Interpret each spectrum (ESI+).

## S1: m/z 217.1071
101.059 20
111.044 167 C6H7O2+ (loss of C4H10O3)
111.080 8
127.075 11
129.055 18
155.070 574 C8H11O3+ (loss of C2H6O2)
173.081 422 C8H13O4+ (loss of C2H4O)
199.097 71 C10H15O4+ (loss of H2O)
217.107 999 C10H17O5+ precursor
Assignment: Formula only (level 4): C10H16O5, [M+H]+. RT 2.8 min.

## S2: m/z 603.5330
93.070 73 C7H9+
95.085 380 C7H11+
97.101 221 C7H13+
107.085 86 C8H11+
109.101 268 C8H13+
111.117 109 C8H15+
121.101 287 C9H13+
123.117 111 C9H15+
135.117 310 C10H15+
137.133 53 C10H17+
139.112 44 C9H15O+
149.133 163 C11H17+
151.148 63 C11H19+
163.148 63 C12H19+
165.164 55 C12H21+
247.242 178 C18H31+
265.253 344 C18H33O+
603.535 999 C39H71O4+ precursor
Assignment: Likely formula C39H72O5 ([M+H-H2O]+, ion C39H71O4+). Likely class: Glycerolipids. RT 23.2 min.

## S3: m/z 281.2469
95.085 399 C7H11+ (loss of C11H22O2)
97.101 280 C7H13+ (loss of C11H20O2)
109.101 317 C8H13+ (loss of C10H20O2)
111.117 131 C8H15+ (loss of C10H18O2)
121.101 109 C9H13+ (loss of C9H20O2)
123.117 221 C9H15+ (loss of C9H18O2)
133.101 122 C10H13+ (loss of C8H20O2)
137.132 177 C10H17+ (loss of C8H16O2)
147.117 146 C11H15+ (loss of C7H18O2)
151.112 128 C10H15O+ (loss of C8H18O)
155.143 372 C10H19O+ (loss of C8H14O)
161.133 138
165.127 107 C11H17O+ (loss of C7H16O)
179.143 107 C12H19O+ (loss of C6H14O)
235.242 125 C17H31+ (loss of CH2O2)
245.226 439 C18H29+ (loss of 2 H2O)
263.237 408 C18H31O+ (loss of H2O)
281.247 999 C18H33O2+ precursor
Assignment: The ion is C18H33O2+. RT 9.7 min.

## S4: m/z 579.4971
95.085 110 C7H11+
97.101 429 C7H13+
107.085 118 C8H11+
109.101 108 C8H13+
111.117 124 C8H15+
121.101 187 C9H13+
125.096 736 C8H13O+
139.112 345 C9H15O+
153.091 114 C9H13O2+
171.102 999 C9H15O3+
185.117 320 C10H17O3+
189.112 151 C9H17O4+
245.227 192 C18H29+
263.237 228 C18H31O+
391.394 98 C27H51O+ (loss of C9H16O4)
543.476 154 C36H63O3+ (loss of 2 H2O)
561.487 478 C36H65O4+ (loss of H2O)
579.497 346 C36H67O5+ precursor
Assignment: Best ion formula, uncertain: C36H67O5+. This ion alone may not settle the call. RT 9.8 min.

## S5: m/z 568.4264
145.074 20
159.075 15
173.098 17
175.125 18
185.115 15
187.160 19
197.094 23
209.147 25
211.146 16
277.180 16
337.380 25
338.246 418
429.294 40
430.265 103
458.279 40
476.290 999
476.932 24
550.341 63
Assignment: Not annotated. RT 11.4 min.

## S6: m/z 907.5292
95.085 13
119.085 10
203.053 28
203.179 14
265.009 47 C6H11NaO8P+
283.019 999 C6H13NaO9P+
286.990 85
287.993 15
339.289 79 C21H39O3+
441.238 24
463.221 10
625.518 108
647.500 157
665.512 23
907.520 28 C47H81NaO13P+ precursor
Assignment: Likely formula C47H81O13P ([M+Na]+, ion C47H81NaO13P+). Likely class: Glycerophospholipids. RT 15.5 min.

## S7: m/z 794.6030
184.073 999 C5H15NO4P+
480.421 30
526.400 11
554.370 135
653.574 161
735.684 11
Assignment: ether phosphatidylcholine; PC O-38:5; C46H84NO7P; [M+H]+. RT 20.8 min.

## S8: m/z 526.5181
255.232 53 C16H31O2+
270.279 450 C17H36NO+
283.263 365 C18H35O2+
288.290 23 C17H38NO2+
298.310 68 C19H40NO+
526.519 999 C33H68NO3+ precursor
Assignment: The ion is C33H68NO3+. RT 22.7 min.

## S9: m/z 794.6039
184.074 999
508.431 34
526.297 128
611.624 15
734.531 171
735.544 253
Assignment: [M+H]+ of PC O-38:5, C46H84NO7P (rule-based lipid annotation). RT 21.4 min.

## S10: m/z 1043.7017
104.107 564 C5H14NO+
105.110 37
125.000 25
184.073 999 C5H15NO4P+
185.077 66
258.110 31
339.289 22
504.345 150
505.348 73
522.356 748
523.358 375
524.361 19
536.370 10
Assignment: The ion is C52H105N2O14P2+. RT 7.6 min.

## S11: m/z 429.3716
149.096 57 C10H13O+
163.112 189 C11H15O+
165.091 999 C10H13O2+
175.112 58 C12H15O+
177.091 85 C11H13O2+
185.154 182 C11H21O2+
191.107 107 C12H15O2+
205.122 149 C13H17O2+
219.138 116 C14H19O2+
233.154 61 C15H21O2+ (loss of C14H28)
247.169 43 C16H23O2+ (loss of C13H26)
270.279 215
271.283 41
289.216 45 C19H29O2+ (loss of C10H20)
303.232 49 C20H31O2+ (loss of C9H18)
401.342 54 C27H45O2+ (loss of C2H4)
411.362 38
429.374 565 C29H49O2+ precursor
Assignment: The ion is C29H49O2+. Likely class: Prenol lipids. RT 15.7 min.

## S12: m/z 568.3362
104.107 377 C5H14NO+
146.982 124 C2H5NaO4P+
184.073 21
363.290 44 C23H39O3+
385.271 19
465.237 20
509.263 999 C25H43NaO7P+ (loss of C3H9N)
568.337 32 C28H52NNaO7P+ precursor
Assignment: Likely formula C28H52NO7P ([M+Na]+, ion C28H52NNaO7P+). Likely class: Glycerophospholipids. RT 7.2 min.

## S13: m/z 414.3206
121.065 606 C8H9O+
133.063 26
133.086 387
134.067 29
147.080 76 C10H11O+
150.058 29
165.091 674 C10H13O2+
177.112 59
183.102 46 C10H15O3+
189.017 30
209.117 197 C12H17O3+
226.252 74 C15H32N+ (loss of C8H12O5)
227.128 54 C12H19O4+ (loss of C11H25NO)
247.204 72
271.154 999 C14H23O5+ (loss of C9H21N)
291.231 93
301.141 141
341.035 26
Assignment: Likely formula C23H40O5 ([M+NH4]+, ion C23H44NO5+). RT 7.0 min.
Candidates for C23H40O5 [M+NH4]+, with the chance of each: 0.30 CCCCCCC(C)(C)c1ccc(OCCOCCOCCOCCO)cc1; 0.70 none of these

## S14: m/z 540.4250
169.059 23
197.086 28
241.056 15
270.242 999 C16H32NO2+
270.935 35
288.342 45
297.075 146
327.137 25
479.155 13
494.378 44
521.411 12
522.414 145 C31H56NO5+ (loss of H2O)
523.379 41
540.424 396 C31H58NO6+ precursor
Assignment: The ion is C31H58NO6+. RT 12.4 min.

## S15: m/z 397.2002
95.049 54 C6H7O+
101.023 96 C4H5O3+
107.085 77 C8H11+
111.044 52 C6H7O2+
113.060 23
119.085 999 C9H11+
129.055 52 C6H9O3+
133.065 200 C9H9O+
133.101 22
135.080 418 C9H11O+
145.101 39
149.096 51 C10H13O+
157.101 33
161.096 36
171.117 47 C13H15+
199.112 67 C14H15O+ (loss of C10H14O4)
207.102 316 C12H15O3+ (loss of C12H14O2)
263.128 60 C15H19O4+ (loss of C9H10O)
Assignment: Best ion formula, uncertain: C24H29O5+. RT 5.7 min.

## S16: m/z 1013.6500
104.107 517 C5H14NO+
105.110 10
146.982 32
313.274 18
459.248 999
460.251 98
510.356 11
518.322 519
519.324 59
Assignment: The ion is C48H100N2NaO14P2+. RT 7.4 min.

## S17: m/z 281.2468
95.085 381 C7H11+ (loss of C11H22O2)
97.101 332 C7H13+ (loss of C11H20O2)
109.101 318 C8H13+ (loss of C10H20O2)
111.117 166 C8H15+ (loss of C10H18O2)
121.101 121 C9H13+ (loss of C9H20O2)
123.117 228 C9H15+ (loss of C9H18O2)
133.101 139 C10H13+ (loss of C8H20O2)
135.117 128 C10H15+ (loss of C8H18O2)
137.132 181 C10H17+ (loss of C8H16O2)
147.117 127 C11H15+ (loss of C7H18O2)
151.112 137 C10H15O+ (loss of C8H18O)
155.143 390 C10H19O+ (loss of C8H14O)
161.132 152
165.127 140 C11H17O+ (loss of C7H16O)
235.242 147 C17H31+ (loss of CH2O2)
245.226 442 C18H29+ (loss of 2 H2O)
263.237 400 C18H31O+ (loss of H2O)
281.248 999 C18H33O2+ precursor
Assignment: The ion is C18H33O2+. RT 9.3 min.

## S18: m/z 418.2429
101.059 54 C5H9O2+
111.044 217 C6H7O2+
119.085 438 C9H11+
120.089 348
121.092 92
129.055 285 C6H9O3+
147.065 36
159.065 24
183.102 243 C10H15O3+
201.112 999 C10H17O4+
255.159 73 C14H23O4+ (loss of C6H13NO4)
273.170 15
311.148 54
329.160 90 C16H25O7+ (loss of C4H11NO)
362.155 15
383.208 11
401.217 214 C20H33O8+ (loss of NH3)
Assignment: The ion is C20H36NO8+. RT 3.5 min.

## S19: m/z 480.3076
104.107 139
125.000 11
155.010 45 C3H8O5P+
181.026 41 C5H10O5P+
184.073 49
198.053 13
216.063 23
240.100 66 C8H19NO5P+
247.242 11
265.253 35
308.295 75 C20H38NO+ (loss of C3H9O6P)
339.289 999 C21H39O3+ (loss of C2H8NO4P)
Assignment: Fragments are those of a lysophosphatidylethanolamine. Mass fits LPE 18:1, C23H46NO7P, as [M+H]+. Double-bond position and branching are not determined. RT 7.9 min.

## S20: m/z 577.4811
95.085 64 C7H11+
97.101 56 C7H13+
121.101 86 C9H13+
125.096 60 C8H13O+
139.112 143 C9H15O+
171.102 54 C9H15O3+
185.117 103 C10H17O3+
263.237 46 C18H31O+
279.232 182 C18H31O2+
295.227 46 C18H31O3+
375.362 54 C26H47O+
391.358 58 C26H47O2+ (loss of C10H18O3)
433.368 83 C28H49O3+ (loss of C8H16O2)
513.467 55 C35H61O2+ (loss of CH2O2 + H2O)
523.451 114 C36H59O2+ (loss of 3 H2O)
541.462 453 C36H61O3+ (loss of 2 H2O)
559.472 624 C36H63O4+ (loss of H2O)
577.483 999 C36H65O5+ precursor
Assignment: The ion is C36H65O5+. RT 8.5 min.

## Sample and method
Source: Homo sapiens
Study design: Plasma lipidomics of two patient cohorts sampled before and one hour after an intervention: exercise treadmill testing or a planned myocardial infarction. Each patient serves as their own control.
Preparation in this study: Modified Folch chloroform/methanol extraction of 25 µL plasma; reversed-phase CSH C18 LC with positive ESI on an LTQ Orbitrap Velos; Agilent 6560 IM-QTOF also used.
Sample metadata: extract: modified Folch chloroform/methanol; material: plasma; method: LC-MS positive mode, Orbitrap Velos, CSH column
Data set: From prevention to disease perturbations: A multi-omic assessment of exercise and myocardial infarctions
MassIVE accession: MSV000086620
